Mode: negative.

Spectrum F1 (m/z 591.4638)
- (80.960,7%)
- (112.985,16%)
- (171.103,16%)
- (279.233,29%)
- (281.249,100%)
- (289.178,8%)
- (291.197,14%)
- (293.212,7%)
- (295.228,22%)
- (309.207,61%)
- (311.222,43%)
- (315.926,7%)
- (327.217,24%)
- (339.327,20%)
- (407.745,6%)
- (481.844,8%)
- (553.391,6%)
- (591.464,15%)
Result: Composition C36H63O6-; not identified further. Confidence 0.99. RT 9.3 min. CE 30.
Peaks:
  m/z 171.103 C9H15O3-
  m/z 279.233 C18H31O2-
  m/z 281.249 C18H33O2-
  m/z 291.197 C18H27O3-
  m/z 293.212 C18H29O3-
  m/z 295.228 C18H31O3-
  m/z 309.207 C18H29O4-
  m/z 311.222 C18H31O4-
  m/z 327.217 C18H31O5-
  m/z 339.327 C22H43O2-
  m/z 591.464 C36H63O6- (precursor)

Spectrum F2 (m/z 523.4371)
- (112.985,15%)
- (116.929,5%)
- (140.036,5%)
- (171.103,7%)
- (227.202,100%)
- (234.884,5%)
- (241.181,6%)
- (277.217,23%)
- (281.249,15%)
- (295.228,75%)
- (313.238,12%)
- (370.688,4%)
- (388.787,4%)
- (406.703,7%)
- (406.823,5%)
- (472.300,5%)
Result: Ion formula probably C32H59O5-. Confidence 0.89. RT 9.3 min. CE 30.
Peaks:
  m/z 171.103 C9H15O3-
  m/z 227.202 C14H27O2-
  m/z 241.181 C14H25O3-
  m/z 277.217 C18H29O2-
  m/z 281.249 C18H33O2-
  m/z 295.228 C18H31O3-
  m/z 313.238 C18H33O4-

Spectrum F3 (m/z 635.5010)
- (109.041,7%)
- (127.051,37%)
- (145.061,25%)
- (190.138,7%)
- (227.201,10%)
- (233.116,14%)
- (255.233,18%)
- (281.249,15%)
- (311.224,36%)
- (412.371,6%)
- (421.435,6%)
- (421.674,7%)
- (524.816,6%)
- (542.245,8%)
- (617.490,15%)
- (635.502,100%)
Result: Likely formula C37H68N2O6 ([M-H]-, ion C37H67N2O6-). Class: Carboxylic acids and derivatives. Confidence 0.83. RT 9.3 min. CE 30.
Peaks:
  m/z 109.041 C5H5N2O-
  m/z 127.051 C5H7N2O2-
  m/z 145.061 C5H9N2O3-
  m/z 227.201 C14H27O2-
  m/z 255.233 C16H31O2-
  m/z 281.249 C18H33O2-
  m/z 311.224 C18H31O4-
  m/z 412.371 C29H48O-•
  m/z 617.490 C37H65N2O5- (H2O lost)
  m/z 635.502 C37H67N2O6- (precursor)

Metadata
Organism: Helicoverpa armigera
Acquired on: Thermo Fusion Tribrid Orbitrap
Treatment: artificial diet (control)
Time: mid response (12-24 h)
Material: whole larvae
Medium: artificial diet
Method: negative mode
Sample: sample source: Mid
Study: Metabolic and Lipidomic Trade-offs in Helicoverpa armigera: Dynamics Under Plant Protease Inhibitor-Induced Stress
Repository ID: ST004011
